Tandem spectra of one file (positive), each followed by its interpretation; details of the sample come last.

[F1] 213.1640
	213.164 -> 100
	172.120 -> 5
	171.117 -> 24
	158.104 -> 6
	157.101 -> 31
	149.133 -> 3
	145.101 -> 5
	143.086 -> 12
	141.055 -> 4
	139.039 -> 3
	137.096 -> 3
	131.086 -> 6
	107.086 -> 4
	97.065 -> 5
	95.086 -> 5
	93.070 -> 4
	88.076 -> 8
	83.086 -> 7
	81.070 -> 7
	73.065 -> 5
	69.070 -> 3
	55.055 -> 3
Composition C16H21+; not identified further. Confidence 0.96. Retention time: 4.9 min.
Assigned peaks: 55.055 C4H7+ (loss of C12H14); 69.070 C5H9+ (loss of C11H12); 81.070 C6H9+ (loss of C10H12); 83.086 C6H11+ (loss of C10H10); 93.070 C7H9+ (loss of C9H12); 95.086 C7H11+ (loss of C9H10); 107.086 C8H11+ (loss of C8H10); 131.086 C10H11+ (loss of C6H10); 143.086 C11H11+ (loss of C5H10); 145.101 C11H13+ (loss of C5H8); 149.133 C11H17+ (loss of C5H4); 157.101 C12H13+ (loss of C4H8); 171.117 C13H15+ (loss of C3H6); 213.164 precursor

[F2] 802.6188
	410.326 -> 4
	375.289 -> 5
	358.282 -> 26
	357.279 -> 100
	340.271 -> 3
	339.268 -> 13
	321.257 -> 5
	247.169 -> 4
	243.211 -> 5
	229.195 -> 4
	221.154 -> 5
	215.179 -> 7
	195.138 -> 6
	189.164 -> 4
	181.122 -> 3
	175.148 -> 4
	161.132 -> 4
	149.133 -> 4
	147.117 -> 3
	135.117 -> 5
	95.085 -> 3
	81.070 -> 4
Composition C48H84NO8+; not identified further. Another ion of the same compound would help confirm this. Confidence 0.98. Retention time: 5.0 min.
Assigned peaks: 135.117 C10H15+; 149.133 C11H17+; 175.148 C13H19+; 195.138 C12H19O2+; 215.179 C16H23+; 221.154 C14H21O2+; 243.211 C18H27+; 321.257 C24H33+; 339.268 C24H35O+; 357.279 C24H37O2+; 375.289 C24H39O3+

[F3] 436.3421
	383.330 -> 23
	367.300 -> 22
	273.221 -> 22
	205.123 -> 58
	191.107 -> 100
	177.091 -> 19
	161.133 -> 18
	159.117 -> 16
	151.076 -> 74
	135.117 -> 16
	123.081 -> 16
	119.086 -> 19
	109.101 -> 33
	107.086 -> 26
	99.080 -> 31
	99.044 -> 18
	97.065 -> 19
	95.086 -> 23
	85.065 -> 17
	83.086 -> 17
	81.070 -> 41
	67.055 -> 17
Composition C26H46NO4+; not identified further. Confidence 0.99. Retention time: 5.0 min.
Assigned peaks: 67.055 C5H7+; 81.070 C6H9+; 83.086 C6H11+; 85.065 C5H9O+; 95.086 C7H11+; 97.065 C6H9O+; 99.044 C5H7O2+; 99.080 C6H11O+; 107.086 C8H11+; 109.101 C8H13+; 119.086 C9H11+; 123.081 C8H11O+; 135.117 C10H15+; 151.076 C9H11O2+; 159.117 C12H15+; 161.133 C12H17+; 177.091 C11H13O2+; 191.107 C12H15O2+; 205.123 C13H17O2+; 273.221 C19H29O+ (loss of C7H17NO3)

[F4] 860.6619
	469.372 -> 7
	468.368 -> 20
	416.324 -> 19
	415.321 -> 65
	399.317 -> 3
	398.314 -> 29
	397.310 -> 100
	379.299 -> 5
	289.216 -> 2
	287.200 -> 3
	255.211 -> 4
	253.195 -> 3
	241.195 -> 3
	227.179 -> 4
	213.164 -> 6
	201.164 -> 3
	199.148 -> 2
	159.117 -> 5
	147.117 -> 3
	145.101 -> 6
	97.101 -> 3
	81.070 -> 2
Unknown. Retention time: 5.0 min.

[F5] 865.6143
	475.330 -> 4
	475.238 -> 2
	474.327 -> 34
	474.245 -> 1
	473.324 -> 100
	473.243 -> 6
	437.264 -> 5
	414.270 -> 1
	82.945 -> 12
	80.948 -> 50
Unassigned. Retention time: 5.0 min.

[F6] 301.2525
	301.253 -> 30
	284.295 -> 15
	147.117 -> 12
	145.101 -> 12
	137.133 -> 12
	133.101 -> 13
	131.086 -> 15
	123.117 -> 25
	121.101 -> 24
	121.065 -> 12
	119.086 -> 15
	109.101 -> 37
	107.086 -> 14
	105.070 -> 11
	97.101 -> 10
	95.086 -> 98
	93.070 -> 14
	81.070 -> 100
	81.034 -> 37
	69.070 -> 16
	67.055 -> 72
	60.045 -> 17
Composition C21H33O+; not identified further. Confidence 0.99. Retention time: 5.0 min.
Assigned peaks: 67.055 C5H7+; 69.070 C5H9+; 81.034 C5H5O+; 81.070 C6H9+; 93.070 C7H9+; 95.086 C7H11+; 97.101 C7H13+; 105.070 C8H9+ (loss of C13H24O); 107.086 C8H11+ (loss of C13H22O); 109.101 C8H13+ (loss of C13H20O); 119.086 C9H11+ (loss of C12H22O); 121.065 C8H9O+ (loss of C13H24); 121.101 C9H13+ (loss of C12H20O); 123.117 C9H15+ (loss of C12H18O); 131.086 C10H11+ (loss of C11H22O); 133.101 C10H13+ (loss of C11H20O); 137.133 C10H17+ (loss of C11H16O); 145.101 C11H13+ (loss of C10H20O); 147.117 C11H15+ (loss of C10H18O); 301.253 precursor

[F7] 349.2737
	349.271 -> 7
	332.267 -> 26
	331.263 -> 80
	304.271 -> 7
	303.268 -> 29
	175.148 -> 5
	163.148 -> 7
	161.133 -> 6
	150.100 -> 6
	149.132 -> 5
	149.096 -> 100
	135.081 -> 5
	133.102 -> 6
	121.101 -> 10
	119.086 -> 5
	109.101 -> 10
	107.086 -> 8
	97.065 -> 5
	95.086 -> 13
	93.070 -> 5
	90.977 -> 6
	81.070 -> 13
Composition C22H37O3+; not identified further. Confidence 1.00. Retention time: 5.1 min.
Assigned peaks: 81.070 C6H9+; 93.070 C7H9+; 95.086 C7H11+; 97.065 C6H9O+; 107.086 C8H11+; 109.101 C8H13+; 119.086 C9H11+; 121.101 C9H13+; 133.102 C10H13+; 135.081 C9H11O+; 149.096 C10H13O+; 149.132 C11H17+; 161.133 C12H17+ (loss of C10H20O3); 163.148 C12H19+ (loss of C10H18O3); 175.148 C13H19+ (loss of C9H18O3); 303.268 C21H35O+ (loss of CH2O2); 331.263 C22H35O2+ (loss of H2O); 349.271 precursor

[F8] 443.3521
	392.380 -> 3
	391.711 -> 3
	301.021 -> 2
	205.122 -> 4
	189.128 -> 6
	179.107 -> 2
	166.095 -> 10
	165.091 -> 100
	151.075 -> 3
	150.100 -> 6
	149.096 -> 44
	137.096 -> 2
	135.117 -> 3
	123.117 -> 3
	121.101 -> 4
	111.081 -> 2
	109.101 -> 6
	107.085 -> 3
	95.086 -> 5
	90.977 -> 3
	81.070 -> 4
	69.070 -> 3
Composition C29H47O3+; not identified further. Confidence 0.99. Retention time: 5.2 min.
Assigned peaks: 81.070 C6H9+; 95.086 C7H11+; 109.101 C8H13+; 149.096 C10H13O+; 165.091 C10H13O2+; 189.128 C13H17O+; 205.122 C13H17O2+

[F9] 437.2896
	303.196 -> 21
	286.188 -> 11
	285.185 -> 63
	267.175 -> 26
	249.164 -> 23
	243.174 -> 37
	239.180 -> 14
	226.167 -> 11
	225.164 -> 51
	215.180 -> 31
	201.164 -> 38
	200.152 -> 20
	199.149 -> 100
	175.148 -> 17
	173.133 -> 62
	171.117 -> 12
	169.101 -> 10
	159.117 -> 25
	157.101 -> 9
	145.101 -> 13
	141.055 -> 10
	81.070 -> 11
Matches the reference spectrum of Simvastatin acid. Formula C25H40O6, ion [M+H]+, structure CCC(C)(C)C(=O)OC1CC(C)C=C2C=CC(C)C(CCC(O)CC(O)CC(=O)O)C21. Retention time: 5.2 min.
Assigned peaks: 81.070 C6H9+; 141.055 C7H9O3+; 145.101 C11H13+; 157.101 C12H13+; 159.117 C12H15+; 169.101 C13H13+; 171.117 C13H15+; 173.133 C13H17+; 175.148 C13H19+; 199.149 C15H19+; 201.164 C15H21+; 215.180 C16H23+; 225.164 C17H21+; 239.180 C18H23+ (loss of C7H18O6); 243.174 C17H23O+ (loss of C8H18O5); 303.196 C19H27O3+ (loss of C6H14O3)

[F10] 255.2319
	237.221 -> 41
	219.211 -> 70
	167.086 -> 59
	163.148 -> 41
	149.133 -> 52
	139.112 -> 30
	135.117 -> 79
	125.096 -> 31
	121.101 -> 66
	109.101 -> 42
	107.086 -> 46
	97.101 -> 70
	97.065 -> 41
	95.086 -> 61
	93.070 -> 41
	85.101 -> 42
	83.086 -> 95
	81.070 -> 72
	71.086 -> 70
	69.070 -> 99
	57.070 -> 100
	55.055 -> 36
Composition C16H31O2+; not identified further. Class: Fatty Acyls. Confidence 1.00. Retention time: 5.3 min.
Assigned peaks: 55.055 C4H7+; 57.070 C4H9+ (loss of C12H22O2); 69.070 C5H9+ (loss of C11H22O2); 71.086 C5H11+ (loss of C11H20O2); 81.070 C6H9+ (loss of C10H22O2); 83.086 C6H11+ (loss of C10H20O2); 85.101 C6H13+ (loss of C10H18O2); 93.070 C7H9+ (loss of C9H22O2); 95.086 C7H11+ (loss of C9H20O2); 97.065 C6H9O+ (loss of C10H22O); 97.101 C7H13+ (loss of C9H18O2); 107.086 C8H11+ (loss of C8H20O2); 109.101 C8H13+ (loss of C8H18O2); 121.101 C9H13+ (loss of C7H18O2); 125.096 C8H13O+ (loss of C8H18O); 135.117 C10H15+ (loss of C6H16O2); 139.112 C9H15O+ (loss of C7H16O); 219.211 C16H27+ (loss of 2 H2O); 237.221 C16H29O+ (loss of H2O)

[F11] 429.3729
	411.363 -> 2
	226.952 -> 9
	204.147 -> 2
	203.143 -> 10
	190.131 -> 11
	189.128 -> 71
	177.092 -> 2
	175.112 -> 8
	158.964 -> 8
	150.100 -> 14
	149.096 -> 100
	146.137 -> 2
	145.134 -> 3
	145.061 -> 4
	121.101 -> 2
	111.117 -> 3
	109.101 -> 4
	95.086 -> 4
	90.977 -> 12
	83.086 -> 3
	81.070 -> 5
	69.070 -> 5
Composition C29H49O2+; not identified further. Confidence 1.00. Retention time: 5.4 min.
Assigned peaks: 69.070 C5H9+; 81.070 C6H9+; 149.096 C10H13O+; 175.112 C12H15O+; 189.128 C13H17O+; 203.143 C14H19O+
Candidates for C29H48O2 [M+H]+, with the chance of each: CC(C)=CCCC(C)CCCC(C)CCCC1(C)CCc2c(C)c(O)c(C)c(C)c2O1 (0.09); Cc1cc(C)c2c(c1C)OC(C)(CCCC(C)CCCC(C)CCCC1(C)CO1)CC2 (in silico) (0.06); Cc1cc(C)c2c(c1C)OC(C)(CCCC(C)CCCC(C)CCCC(C)C=O)CC2 (in silico) (0.04); none of these (0.81)

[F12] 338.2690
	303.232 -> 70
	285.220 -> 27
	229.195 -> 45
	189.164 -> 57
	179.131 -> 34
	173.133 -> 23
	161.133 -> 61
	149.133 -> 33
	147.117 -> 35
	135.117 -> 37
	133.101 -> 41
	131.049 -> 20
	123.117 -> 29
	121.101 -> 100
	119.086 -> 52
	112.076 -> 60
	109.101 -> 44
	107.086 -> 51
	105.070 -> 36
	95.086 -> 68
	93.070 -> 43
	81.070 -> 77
Composition C20H36NO3+; not identified further. Confidence 1.00. Retention time: 5.4 min.
Assigned peaks: 81.070 C6H9+; 93.070 C7H9+; 95.086 C7H11+; 105.070 C8H9+; 107.086 C8H11+; 109.101 C8H13+; 119.086 C9H11+; 121.101 C9H13+; 123.117 C9H15+; 131.049 C9H7O+; 133.101 C10H13+; 135.117 C10H15+; 147.117 C11H15+ (loss of C9H21NO3); 149.133 C11H17+ (loss of C9H19NO3); 161.133 C12H17+ (loss of C8H19NO3); 173.133 C13H17+ (loss of C7H19NO3); 179.131 C11H17NO+•; 189.164 C14H21+ (loss of C6H15NO3); 229.195 C17H25+ (loss of C3H11NO3); 303.232 C20H31O2+ (loss of H2O + NH3)

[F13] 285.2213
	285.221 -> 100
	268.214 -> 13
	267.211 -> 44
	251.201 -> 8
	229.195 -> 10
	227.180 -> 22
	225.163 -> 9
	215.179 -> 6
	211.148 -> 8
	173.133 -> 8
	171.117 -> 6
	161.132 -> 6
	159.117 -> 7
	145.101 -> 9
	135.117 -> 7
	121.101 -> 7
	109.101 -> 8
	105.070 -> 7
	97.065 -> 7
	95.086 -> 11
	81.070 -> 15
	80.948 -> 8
Composition C20H29O+; not identified further. Confidence 1.00. Co-elutes with F12, which gives this ion as a fragment: possibly formed in the source. Retention time: 5.4 min.
Assigned peaks: 81.070 C6H9+; 95.086 C7H11+ (loss of C13H18O); 97.065 C6H9O+ (loss of C14H20); 105.070 C8H9+ (loss of C12H20O); 109.101 C8H13+ (loss of C12H16O); 121.101 C9H13+ (loss of C11H16O); 135.117 C10H15+ (loss of C10H14O); 145.101 C11H13+ (loss of C9H16O); 159.117 C12H15+ (loss of C8H14O); 161.132 C12H17+ (loss of C8H12O); 171.117 C13H15+ (loss of C7H14O); 173.133 C13H17+ (loss of C7H12O); 211.148 C16H19+ (loss of C4H10O); 215.179 C16H23+ (loss of C4H6O); 225.163 C17H21+ (loss of C3H8O); 227.180 C17H23+ (loss of C3H6O); 229.195 C17H25+ (loss of C3H4O); 267.211 C20H27+ (loss of H2O); 285.221 precursor

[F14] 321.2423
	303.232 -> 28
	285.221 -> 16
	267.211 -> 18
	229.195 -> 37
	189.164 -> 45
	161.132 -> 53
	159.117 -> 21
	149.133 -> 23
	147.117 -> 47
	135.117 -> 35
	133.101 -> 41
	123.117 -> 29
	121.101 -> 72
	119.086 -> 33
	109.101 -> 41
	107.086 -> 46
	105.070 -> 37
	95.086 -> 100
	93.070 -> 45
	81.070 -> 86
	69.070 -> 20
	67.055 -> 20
Likely formula C20H32O3 ([M+H]+, ion C20H33O3+). Confidence 0.81. Retention time: 5.4 min.
Assigned peaks: 67.055 C5H7+; 69.070 C5H9+; 81.070 C6H9+; 93.070 C7H9+; 95.086 C7H11+; 105.070 C8H9+; 107.086 C8H11+; 109.101 C8H13+; 119.086 C9H11+; 121.101 C9H13+; 123.117 C9H15+ (loss of C11H18O3); 133.101 C10H13+ (loss of C10H20O3); 135.117 C10H15+ (loss of C10H18O3); 147.117 C11H15+ (loss of C9H18O3); 149.133 C11H17+ (loss of C9H16O3); 159.117 C12H15+ (loss of C8H18O3); 161.132 C12H17+ (loss of C8H16O3); 189.164 C14H21+ (loss of C6H12O3); 229.195 C17H25+ (loss of C3H8O3); 267.211 C20H27+ (loss of 3 H2O); 285.221 C20H29O+ (loss of 2 H2O); 303.232 C20H31O2+ (loss of H2O)

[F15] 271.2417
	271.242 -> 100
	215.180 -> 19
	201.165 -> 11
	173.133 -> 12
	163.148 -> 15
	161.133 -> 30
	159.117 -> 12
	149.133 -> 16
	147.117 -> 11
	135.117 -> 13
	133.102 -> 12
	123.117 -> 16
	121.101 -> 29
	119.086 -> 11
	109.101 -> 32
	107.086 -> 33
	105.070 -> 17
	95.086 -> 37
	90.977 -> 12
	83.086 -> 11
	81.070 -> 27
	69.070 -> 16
Composition C20H31+; not identified further. Confidence 1.00. Retention time: 5.4 min.
Assigned peaks: 69.070 C5H9+; 81.070 C6H9+ (loss of C14H22); 83.086 C6H11+ (loss of C14H20); 95.086 C7H11+ (loss of C13H20); 105.070 C8H9+ (loss of C12H22); 107.086 C8H11+ (loss of C12H20); 109.101 C8H13+ (loss of C12H18); 119.086 C9H11+ (loss of C11H20); 121.101 C9H13+ (loss of C11H18); 123.117 C9H15+ (loss of C11H16); 133.102 C10H13+ (loss of C10H18); 135.117 C10H15+ (loss of C10H16); 147.117 C11H15+ (loss of C9H16); 149.133 C11H17+ (loss of C9H14); 159.117 C12H15+ (loss of C8H16); 161.133 C12H17+ (loss of C8H14); 163.148 C12H19+ (loss of C8H12); 173.133 C13H17+ (loss of C7H14); 201.165 C15H21+ (loss of C5H10); 215.180 C16H23+ (loss of C4H8); 271.242 precursor

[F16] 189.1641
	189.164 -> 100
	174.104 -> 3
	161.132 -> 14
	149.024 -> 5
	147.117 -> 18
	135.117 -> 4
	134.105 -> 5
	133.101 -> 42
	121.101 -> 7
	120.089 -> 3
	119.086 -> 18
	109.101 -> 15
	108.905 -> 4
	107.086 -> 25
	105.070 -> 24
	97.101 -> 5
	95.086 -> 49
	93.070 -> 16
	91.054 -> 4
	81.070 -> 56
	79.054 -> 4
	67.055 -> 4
Composition C14H21+; not identified further. Confidence 1.00. Retention time: 5.4 min.
Assigned peaks: 67.055 C5H7+ (loss of C9H14); 79.054 C6H7+ (loss of C8H14); 81.070 C6H9+ (loss of C8H12); 91.054 C7H7+ (loss of C7H14); 93.070 C7H9+ (loss of C7H12); 95.086 C7H11+ (loss of C7H10); 97.101 C7H13+ (loss of C7H8); 105.070 C8H9+ (loss of C6H12); 107.086 C8H11+ (loss of C6H10); 109.101 C8H13+ (loss of C6H8); 119.086 C9H11+ (loss of C5H10); 121.101 C9H13+ (loss of C5H8); 133.101 C10H13+ (loss of C4H8); 135.117 C10H15+ (loss of C4H6); 147.117 C11H15+ (loss of C3H6); 161.132 C12H17+ (loss of C2H4); 189.164 precursor

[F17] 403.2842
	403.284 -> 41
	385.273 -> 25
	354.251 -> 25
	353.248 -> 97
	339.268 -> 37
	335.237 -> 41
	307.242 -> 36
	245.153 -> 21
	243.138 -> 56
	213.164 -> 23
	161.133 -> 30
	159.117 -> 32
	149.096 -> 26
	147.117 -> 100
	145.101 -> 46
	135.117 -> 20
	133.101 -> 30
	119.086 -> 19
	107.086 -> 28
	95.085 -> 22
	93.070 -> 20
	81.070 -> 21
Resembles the [M+H-H2O]+ spectrum of 3-alpha-7-beta-12-keto (CC(CCC(=O)O)C1CCC2C3C(O)CC4CC(O)CCC4(C)C3CC(=O)C12C, m/z 389.2686); the precursor differs by +CH2. Ion formula C25H39O4+. The formula is firmer than the structure. Retention time: 5.5 min.
Assigned peaks: 107.086 C8H11+; 119.086 C9H11+; 133.101 C10H13+; 135.117 C10H15+; 145.101 C11H13+; 147.117 C11H15+; 159.117 C12H15+; 161.133 C12H17+; 213.164 C16H21+ (loss of C9H18O4); 243.138 C16H19O2+ (loss of C9H20O2); 245.153 C16H21O2+ (loss of C9H18O2); 307.242 C23H31+ (loss of C2H8O4); 335.237 C24H31O+ (loss of CH8O3); 339.268 C24H35O+ (loss of CH2O2 + H2O); 353.248 C24H33O2+ (loss of CH6O2); 385.273 C25H37O3+ (loss of H2O); 403.284 precursor

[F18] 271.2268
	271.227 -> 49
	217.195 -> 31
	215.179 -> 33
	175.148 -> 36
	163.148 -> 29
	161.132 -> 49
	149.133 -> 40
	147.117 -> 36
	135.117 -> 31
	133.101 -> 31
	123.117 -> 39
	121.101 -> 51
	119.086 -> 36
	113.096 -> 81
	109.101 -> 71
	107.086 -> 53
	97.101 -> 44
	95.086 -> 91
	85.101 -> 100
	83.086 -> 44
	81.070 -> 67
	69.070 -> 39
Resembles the [M+H]+ spectrum of FA 18:1;O2 (m/z 315.2530); the precursor differs by -C2H4O. So [M+H]+ of C16H30O3. The link is tentative. Retention time: 5.5 min.
Assigned peaks: 69.070 C5H9+; 81.070 C6H9+ (loss of C10H22O3); 83.086 C6H11+ (loss of C10H20O3); 85.101 C6H13+ (loss of C10H18O3); 95.086 C7H11+ (loss of C9H20O3); 97.101 C7H13+ (loss of C9H18O3); 107.086 C8H11+ (loss of C8H20O3); 109.101 C8H13+ (loss of C8H18O3); 113.096 C7H13O+ (loss of C9H18O2); 119.086 C9H11+ (loss of C7H20O3); 121.101 C9H13+ (loss of C7H18O3); 123.117 C9H15+ (loss of C7H16O3); 133.101 C10H13+ (loss of C6H18O3); 135.117 C10H15+ (loss of C6H16O3); 147.117 C11H15+ (loss of C5H16O3); 149.133 C11H17+ (loss of C5H14O3); 217.195 C16H25+ (loss of 3 H2O); 271.227 precursor

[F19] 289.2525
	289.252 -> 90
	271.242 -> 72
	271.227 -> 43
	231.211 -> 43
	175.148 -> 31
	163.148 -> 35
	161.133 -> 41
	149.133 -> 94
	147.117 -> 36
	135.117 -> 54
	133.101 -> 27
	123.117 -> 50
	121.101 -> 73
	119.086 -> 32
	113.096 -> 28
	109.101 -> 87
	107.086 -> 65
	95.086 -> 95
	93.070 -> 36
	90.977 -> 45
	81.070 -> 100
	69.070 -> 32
Composition C20H33O+; not identified further. Confidence 1.00. Retention time: 5.5 min.
Assigned peaks: 69.070 C5H9+; 81.070 C6H9+; 93.070 C7H9+ (loss of C13H24O); 95.086 C7H11+ (loss of C13H22O); 107.086 C8H11+ (loss of C12H22O); 109.101 C8H13+ (loss of C12H20O); 113.096 C7H13O+ (loss of C13H20); 119.086 C9H11+ (loss of C11H22O); 121.101 C9H13+ (loss of C11H20O); 123.117 C9H15+ (loss of C11H18O); 133.101 C10H13+ (loss of C10H20O); 135.117 C10H15+ (loss of C10H18O); 147.117 C11H15+ (loss of C9H18O); 149.133 C11H17+ (loss of C9H16O); 161.133 C12H17+ (loss of C8H16O); 163.148 C12H19+ (loss of C8H14O); 175.148 C13H19+ (loss of C7H14O); 231.211 C17H27+ (loss of C3H6O); 271.242 C20H31+ (loss of H2O); 289.252 precursor

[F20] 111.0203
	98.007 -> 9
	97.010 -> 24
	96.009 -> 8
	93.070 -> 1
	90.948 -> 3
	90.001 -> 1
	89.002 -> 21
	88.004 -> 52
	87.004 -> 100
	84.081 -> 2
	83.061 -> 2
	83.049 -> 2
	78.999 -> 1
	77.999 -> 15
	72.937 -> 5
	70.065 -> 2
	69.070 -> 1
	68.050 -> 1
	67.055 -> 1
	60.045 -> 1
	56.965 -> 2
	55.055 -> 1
Not annotated. Retention time: 5.6 min.

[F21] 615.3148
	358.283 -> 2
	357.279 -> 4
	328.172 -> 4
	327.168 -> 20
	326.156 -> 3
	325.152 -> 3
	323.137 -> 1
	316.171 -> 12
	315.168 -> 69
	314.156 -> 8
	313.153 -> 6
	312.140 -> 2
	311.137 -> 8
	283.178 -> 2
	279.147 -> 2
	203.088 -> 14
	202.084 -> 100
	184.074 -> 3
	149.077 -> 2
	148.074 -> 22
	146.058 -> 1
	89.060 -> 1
Likely formula C33H44N4O6 ([M+Na]+, ion C33H44N4NaO6+). Confidence 0.96. Retention time: 5.8 min.
Assigned peaks: 148.074 C7H11NNaO+; 202.084 C10H13NNaO2+; 311.137 C16H20N2NaO3+; 313.153 C16H22N2NaO3+; 315.168 C16H24N2NaO3+; 327.168 C17H24N2NaO3+
Candidates for C33H44N4O6 [M+Na]+, with the chance of each: C=CC1=C(C)C(Cc2[nH]c(CC3=C(CCC(=O)O)C(C)C(=CC4NC(=O)C(C)C4CC)N3)c(CCC(=O)O)c2C)NC1=O (0.14); none of these (0.86)

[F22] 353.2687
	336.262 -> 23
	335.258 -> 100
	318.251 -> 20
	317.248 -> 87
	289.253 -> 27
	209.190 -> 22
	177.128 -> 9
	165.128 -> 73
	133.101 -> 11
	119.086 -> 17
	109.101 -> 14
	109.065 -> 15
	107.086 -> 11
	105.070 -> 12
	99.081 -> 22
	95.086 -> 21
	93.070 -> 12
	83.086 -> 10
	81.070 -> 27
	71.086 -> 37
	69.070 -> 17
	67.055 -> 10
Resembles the [M+H]+ spectrum of FA 18:2;O (m/z 297.2424); the precursor differs by +C3H4O. So [M+H]+ of C21H36O4. The scaffold is a hypothesis. Retention time: 5.8 min.
Assigned peaks: 67.055 C5H7+; 69.070 C5H9+; 71.086 C5H11+; 81.070 C6H9+; 83.086 C6H11+; 93.070 C7H9+; 95.086 C7H11+; 99.081 C6H11O+; 105.070 C8H9+; 107.086 C8H11+; 109.101 C8H13+; 119.086 C9H11+; 133.101 C10H13+; 165.128 C11H17O+ (loss of C10H20O3); 177.128 C12H17O+ (loss of C9H20O3); 289.253 C20H33O+ (loss of CH2O2 + H2O); 317.248 C21H33O2+ (loss of 2 H2O); 335.258 C21H35O3+ (loss of H2O)

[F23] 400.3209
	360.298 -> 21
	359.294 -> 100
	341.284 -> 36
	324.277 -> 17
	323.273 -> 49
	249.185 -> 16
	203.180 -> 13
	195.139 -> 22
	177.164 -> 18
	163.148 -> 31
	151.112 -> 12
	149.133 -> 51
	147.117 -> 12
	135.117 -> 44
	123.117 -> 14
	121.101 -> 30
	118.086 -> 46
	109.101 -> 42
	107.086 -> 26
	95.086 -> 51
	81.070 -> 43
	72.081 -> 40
Composition C26H42NO2+; not identified further. Confidence 0.97. Retention time: 5.8 min.
Assigned peaks: 72.081 C4H10N+; 81.070 C6H9+; 95.086 C7H11+; 107.086 C8H11+; 109.101 C8H13+; 118.086 C5H12NO2+; 121.101 C9H13+; 123.117 C9H15+; 135.117 C10H15+; 147.117 C11H15+; 149.133 C11H17+; 151.112 C10H15O+; 163.148 C12H19+; 177.164 C13H21+; 195.139 C12H19O2+; 203.180 C15H23+ (loss of C11H19NO2); 249.185 C16H25O2+ (loss of C10H17N); 323.273 C24H35+ (loss of C2H7NO2); 341.284 C24H37O+ (loss of C2H5NO); 359.294 C24H39O2+ (loss of C2H3N)

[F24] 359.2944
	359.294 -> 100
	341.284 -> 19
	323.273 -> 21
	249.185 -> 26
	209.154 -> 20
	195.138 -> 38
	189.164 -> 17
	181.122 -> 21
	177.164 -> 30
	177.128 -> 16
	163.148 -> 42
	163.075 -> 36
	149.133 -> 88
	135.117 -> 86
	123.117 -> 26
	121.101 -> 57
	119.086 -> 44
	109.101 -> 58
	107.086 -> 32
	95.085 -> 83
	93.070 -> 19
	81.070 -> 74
Composition C24H39O2+; not identified further. Confidence 1.00. Retention time: 5.8 min.
Assigned peaks: 81.070 C6H9+; 93.070 C7H9+; 95.085 C7H11+; 107.086 C8H11+; 109.101 C8H13+; 119.086 C9H11+; 121.101 C9H13+; 123.117 C9H15+; 135.117 C10H15+; 149.133 C11H17+; 163.075 C10H11O2+ (loss of C14H28); 163.148 C12H19+ (loss of C12H20O2); 177.128 C12H17O+ (loss of C12H22O); 177.164 C13H21+ (loss of C11H18O2); 181.122 C11H17O2+ (loss of C13H22); 189.164 C14H21+ (loss of C10H18O2); 195.138 C12H19O2+ (loss of C12H20); 209.154 C13H21O2+ (loss of C11H18); 249.185 C16H25O2+ (loss of C8H14); 323.273 C24H35+ (loss of 2 H2O); 341.284 C24H37O+ (loss of H2O); 359.294 precursor

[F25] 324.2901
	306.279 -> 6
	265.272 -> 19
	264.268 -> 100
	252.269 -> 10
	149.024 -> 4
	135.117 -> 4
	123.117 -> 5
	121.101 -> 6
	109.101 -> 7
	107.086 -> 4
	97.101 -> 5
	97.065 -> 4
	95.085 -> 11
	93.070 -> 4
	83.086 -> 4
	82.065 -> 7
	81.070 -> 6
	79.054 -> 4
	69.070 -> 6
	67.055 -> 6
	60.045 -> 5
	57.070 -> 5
Composition C20H38NO2+; not identified further. Confidence 1.00. Retention time: 5.8 min.
Assigned peaks: 57.070 C4H9+; 60.045 C2H6NO+; 67.055 C5H7+; 69.070 C5H9+; 79.054 C6H7+; 81.070 C6H9+; 82.065 C5H8N+; 83.086 C6H11+; 93.070 C7H9+; 95.085 C7H11+; 97.101 C7H13+; 107.086 C8H11+; 109.101 C8H13+; 121.101 C9H13+; 123.117 C9H15+; 252.269 C17H34N+ (loss of C3H4O2); 264.268 C18H34N+ (loss of C2H4O2); 306.279 C20H36NO+ (loss of H2O)
